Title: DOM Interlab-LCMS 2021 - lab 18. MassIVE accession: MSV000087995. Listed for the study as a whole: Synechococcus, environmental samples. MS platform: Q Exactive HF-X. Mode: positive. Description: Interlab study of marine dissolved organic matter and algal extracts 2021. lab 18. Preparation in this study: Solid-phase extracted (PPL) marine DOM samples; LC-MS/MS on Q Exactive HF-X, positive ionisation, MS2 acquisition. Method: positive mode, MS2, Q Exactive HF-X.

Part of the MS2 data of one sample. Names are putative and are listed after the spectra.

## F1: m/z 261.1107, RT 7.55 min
261.1102:100[C13H18NaO4+ (precursor)] 193.1225:20[C12H17O2+ loss of CHNaO2] 211.1330:19 111.0444:13[C6H7O2+ loss of C7H11NaO2] 149.0963:12[C10H13O+ loss of C3H5NaO3] 195.1019:10[C11H15O3+ loss of C2H3NaO] 111.1172:9[C8H15+ loss of C5H3NaO4] 101.0238:9[C4H5O3+ loss of C9H13NaO] 201.0912:8[C13H13O2+ loss of H5NaO2] 165.1276:7[C11H17O+ loss of C2HNaO3] 175.1118:7[C12H15O+ loss of CH3NaO3] 259.1333:6 137.0962:6[C9H13O+ loss of C4H5NaO3] 187.1118:5[C13H15O+ loss of H3NaO3] 119.0859:5[C9H11+ loss of C4H7NaO4] 203.1067:5[C13H15O2+ loss of H3NaO2] 147.1171:5[C11H15+ loss of C2H3NaO4] 183.1382:5 201.1275:5 243.1593:5 69.0706:4[C5H9+ loss of C8H9NaO4] 173.0962:4[C12H13O+ loss of CH5NaO3]
## F2: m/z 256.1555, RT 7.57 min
163.0754:100[C10H11O2+ loss of C3H11NO2] 59.0499:39[C3H7O+ loss of C10H15NO3] 105.0339:27[C7H5O+ loss of C6H17NO3] 197.0963:13 195.1017:13[C11H15O3+ loss of C2H7NO] 164.0787:12 197.1326:12 211.1121:9 117.0913:9[C6H13O2+ loss of C7H9NO2] 183.1169:9 195.1170:8 227.1067:8 239.1279:8[C13H19O4+ loss of NH3] 169.1012:8 229.1223:8 211.1483:7 227.1432:6 213.1275:6 223.0967:6 213.0911:6 209.1326:6 157.1013:6[C12H13+ loss of CH9NO4]
## F3: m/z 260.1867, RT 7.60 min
193.1224:100[C12H17O2+ loss of CH9NO2] 165.1275:85[C11H17O+ loss of C2H9NO3] 225.1486:63[C13H21O3+ loss of H2O + NH3] 201.0912:45 199.1118:40 211.1329:39[C12H19O3+ loss of CH7NO] 147.1169:35[C11H15+ loss of C2H11NO4] 201.1274:28 173.0963:28 171.1169:28[C13H15+ loss of H11NO4] 113.0600:26[C6H9O2+ loss of C7H17NO2] 157.1014:26[C12H13+ loss of CH13NO4] 187.1118:26 215.1069:23 111.0444:23[C6H7O2+ loss of C7H19NO2] 145.1014:23[C11H13+ loss of C2H13NO4] 243.1382:22 185.0963:22 243.1592:22[C13H23O4+ loss of NH3] 95.0497:22[C6H7O+ loss of C7H19NO3] 149.0962:21[C10H13O+ loss of C3H13NO3] 199.0755:20
## F4: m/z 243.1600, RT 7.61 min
243.1593:100[C13H23O4+ (precursor)] 161.1325:61[C12H17+ loss of CH6O4] 165.1275:57[C11H17O+ loss of C2H6O3] 193.1224:51[C12H17O2+ loss of CH6O2] 179.1431:38[C12H19O+ loss of CH2O2 + H2O] 225.1485:31[C13H21O3+ loss of H2O] 147.1169:31[C11H15+ loss of C2H8O4] 189.1274:25[C13H17O+ loss of 3 H2O] 171.1169:23[C13H15+ loss of H8O4] 95.0860:21[C7H11+ loss of C6H12O4] 183.1169:20 113.0600:20[C6H9O2+ loss of C7H14O2] 119.0858:17[C9H11+ loss of C4H12O4] 81.0705:17[C6H9+ loss of C7H14O4] 93.0704:16[C7H9+ loss of C6H14O4] 185.0963:16 207.1379:16[C13H19O2+ loss of 2 H2O] 57.0342:15[C3H5O+ loss of C10H18O3] 123.0807:15[C8H11O+ loss of C5H12O3] 95.0496:15[C6H7O+ loss of C7H16O3] 133.1013:14[C10H13+ loss of C3H10O4] 109.0652:14[C7H9O+ loss of C6H14O3]
## F5: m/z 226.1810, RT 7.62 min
226.1802:100[C13H24NO2+ (precursor)] 208.1697:35[C13H22NO+ loss of H2O] 109.0652:12[C7H9O+ loss of C6H15NO] 193.1225:11 161.1325:10[C12H17+ loss of CH7NO2] 180.1748:8[C12H22N+ loss of CH2O2] 95.0861:8[C7H11+ loss of C6H13NO2] 119.0859:7[C9H11+ loss of C4H13NO2] 137.0962:6[C9H13O+ loss of C4H11NO] 165.1275:6[C11H17O+ loss of C2H7NO] 123.0807:6[C8H11O+ loss of C5H13NO] 147.1169:5[C11H15+ loss of C2H9NO2] 81.0705:5[C6H9+ loss of C7H15NO2] 171.1169:5 199.1118:4 95.0497:4[C6H7O+ loss of C7H17NO] 133.1013:4[C10H13+ loss of C3H11NO2] 57.0342:4[C3H5O+ loss of C10H19NO] 165.0912:4 189.1276:4 121.1014:4[C9H13+ loss of C4H11NO2] 179.1431:4[C12H19O+ loss of CH5NO]
## F6: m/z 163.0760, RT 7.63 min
105.0340:100[C7H5O+ loss of C3H6O] 163.0754:69[C10H11O2+ (precursor)] 161.1326:36 161.0962:25 119.0858:17[C9H11+ loss of CO2] 105.0703:14[C8H9+ loss of C2H2O2] 133.1013:14 135.0806:12[C9H11O+ loss of CO] 107.0860:8[C8H11+ loss of C2O2] 93.0704:8[C7H9+ loss of C3H2O2] 161.0598:7 91.0548:7[C7H7+ loss of C3H4O2] 106.0373:6 145.1012:5 121.1014:5 79.0549:5[C6H7+ loss of C4H4O2] 117.0703:4 133.0649:4 81.0705:4 135.1170:3 121.0651:3 95.0861:3
## F7: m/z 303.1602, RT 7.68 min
303.1591:100[C18H23O4+ (precursor)] 243.1382:36[C16H19O2+ loss of C2H4O2] 243.1018:30[C15H15O3+ loss of C3H8O] 245.1176:24[C15H17O3+ loss of C3H6O] 285.1489:23[C18H21O3+ loss of H2O] 215.1070:23[C14H15O2+ loss of C4H8O2] 207.1382:22[C13H19O2+ loss of C5H4O2] 199.1120:22[C14H15O+ loss of C4H8O3] 171.1171:22[C13H15+ loss of C5H8O4] 257.1537:22[C17H21O2+ loss of CH2O2] 157.1014:21[C12H13+ loss of C6H10O4] 229.1225:21[C15H17O2+ loss of C3H6O2] 301.1798:18 217.1226:18[C14H17O2+ loss of C4H6O2] 187.1121:18[C13H15O+ loss of C5H8O3] 253.1437:17[C14H21O4+ loss of C4H2] 173.0964:17[C12H13O+ loss of C6H10O3] 183.1172:17[C14H15+ loss of C4H8O4] 201.0912:17[C13H13O2+ loss of C5H10O2] 301.1426:17 185.0963:16[C13H13O+ loss of C5H10O3] 227.1069:16[C15H15O2+ loss of C3H8O2]
## F8: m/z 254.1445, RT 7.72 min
198.0809:100[C7H12N5S+ loss of C4H8] 254.1434:84[C11H20N5S+ (precursor)] 199.0855:7 200.0768:3 91.0330:2[C2H7N2S+ loss of C9H13N3] 125.0825:1[C5H9N4+ loss of C6H11NS] 83.0610:1[C4H7N2+ loss of C7H13N3S]
## F9: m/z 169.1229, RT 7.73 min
169.1224:100[C10H17O2+ (precursor)] 81.0705:100[C6H9+ loss of C4H8O2] 109.0652:69[C7H9O+ loss of C3H8O] 109.1016:63[C8H13+ loss of C2H4O2] 151.1119:57[C10H15O+ loss of H2O] 67.0549:39[C5H7+ loss of C5H10O2] 95.0496:39[C6H7O+ loss of C4H10O] 85.0654:36[C5H9O+ loss of C5H8O] 69.0706:35[C5H9+ loss of C5H8O2] 83.0497:33[C5H7O+ loss of C5H10O] 107.0859:33[C8H11+ loss of C2H6O2] 57.0706:27[C4H9+ loss of C6H8O2] 95.0860:26[C7H11+ loss of C3H6O2] 123.1171:25[C9H15+ loss of CH2O2] 55.0186:25[C3H3O+ loss of C7H14O] 167.1068:23 128.9509:21 123.0807:21[C8H11O+ loss of C2H6O] 93.0704:20[C7H9+ loss of C3H8O2] 71.0498:18[C4H7O+ loss of C6H10O] 127.0756:18[C7H11O2+ loss of C3H6] 133.1013:17[C10H13+ loss of 2 H2O]
## F10: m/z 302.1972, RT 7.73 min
253.1435:100[C14H21O4+ loss of CH7NO] 235.1330:47[C14H19O3+ loss of CH9NO2] 207.1381:32[C13H19O2+ loss of C2H9NO3] 217.1225:25[C14H17O2+ loss of CH11NO3] 254.1468:15 189.1275:13[C13H17O+ loss of C2H11NO4] 241.1224:13 199.1120:12[C14H15O+ loss of CH13NO4] 171.1170:11[C13H15+ loss of C2H13NO5] 243.1382:11 243.1015:9 135.1170:9[C10H15+ loss of C5H13NO5] 157.1013:8[C12H13+ loss of C3H15NO5] 257.1535:8 213.1275:7[C15H17O+ loss of H11NO4] 225.1484:7[C13H21O3+ loss of C2H7NO2] 285.1488:7 215.1069:7 227.1071:7 229.1225:7 283.1330:7 197.1326:6
## F11: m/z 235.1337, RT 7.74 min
235.1331:100[C14H19O3+ (precursor)] 217.1225:34[C14H17O2+ loss of H2O] 207.1382:20[C13H19O2+ loss of CO] 175.1119:18[C12H15O+ loss of C2H4O2] 189.1276:16[C13H17O+ loss of CH2O2] 175.0756:14[C11H11O2+ loss of C3H8O] 119.0859:12[C9H11+ loss of C5H8O3] 161.0963:11[C11H13O+ loss of C3H6O2] 171.1170:10[C13H15+ loss of CH2O2 + H2O] 133.1013:10[C10H13+ loss of C4H6O3] 147.0807:9[C10H11O+ loss of C4H8O2] 233.1175:9 177.1276:9[C12H17O+ loss of C2H2O2] 177.0912:9[C11H13O2+ loss of C3H6O] 199.1120:9[C14H15O+ loss of 2 H2O] 151.0755:9[C9H11O2+ loss of C5H8O] 147.1171:9[C11H15+ loss of C3H4O3] 107.0860:8[C8H11+ loss of C6H8O3] 97.0653:8[C6H9O+ loss of C8H10O2] 233.1540:8 145.1013:8[C11H13+ loss of C3H6O3] 135.0806:8[C9H11O+ loss of C5H8O2]
## F12: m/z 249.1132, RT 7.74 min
249.1124:100[C14H17O4+ (precursor)] 135.0442:66[C8H7O2+ loss of C6H10O2] 247.1333:28 203.1068:28[C13H15O2+ loss of CH2O2] 189.0911:25[C12H13O2+ loss of C2H4O2] 231.1017:25[C14H15O3+ loss of H2O] 123.0443:24[C7H7O2+ loss of C7H10O2] 189.1276:20 95.0496:20[C6H7O+ loss of C8H10O3] 191.1068:19[C12H15O2+ loss of C2H2O2] 161.0962:18[C11H13O+ loss of C3H4O3] 231.1380:17 205.1014:15 207.1380:14 111.0445:14[C6H7O2+ loss of C8H10O2] 145.1013:13[C11H13+ loss of C3H4O4] 175.0755:12[C11H11O2+ loss of C3H6O2] 187.1119:12[C13H15O+ loss of CH2O3] 185.0963:12[C13H13O+ loss of CH2O2 + H2O] 175.1119:12[C12H15O+ loss of C2H2O3] 173.0963:12[C12H13O+ loss of C2H4O3] 133.1013:11[C10H13+ loss of C4H4O4]

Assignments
F1 (261.1107): C13H18NaO4+; most likely C13H18O4 as [M+Na]+. No structure assigned.
F2 (256.1555): C13H22NO4+; most likely C13H18O4 as [M+NH4]+. No structure assigned.
F3 (260.1867): C13H26NO4+; most likely C13H22O4 as [M+NH4]+. No structure assigned.
F4 (243.1600): Ion formula C13H23O4+; adduct and structure open.
F5 (226.1810): Ion formula C13H24NO2+; adduct and structure open.
F6 (163.0760): C10H11O2+; most likely C10H10O2 as [M+H]+. No structure assigned.
Candidates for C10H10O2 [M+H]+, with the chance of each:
- Benzoylacetone, CC(=O)CC(=O)c1ccccc1 0.16
- Allyl benzoate, C=CCOC(=O)c1ccccc1 0.16
- 1-(7-methoxycyclohepta-1,3,4,6-tetraen-1-yl)ethanone, COC1=CC=C=CC=C1C(C)=O 0.11
- something else 0.57
F7 (303.1602): Ion formula C18H23O4+; adduct and structure open.
F8 (254.1445): Irgarol, C11H19N5S, [M+H]+, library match (level 2). SMILES C1(Nc2nc(NC(C)(C)C)nc(SC)n2)CC1 Regioisomers cannot be ruled out by MS2.
F9 (169.1229): Ion formula C10H17O2+; adduct and structure open.
F10 (302.1972): C15H28NO5+; most likely C15H24O5 as [M+NH4]+. No structure assigned.
F11 (235.1337): Ion formula C14H19O3+; adduct and structure open. Possibly an in-source product of F10.
F12 (249.1132): Ion formula C14H17O4+; adduct and structure open.
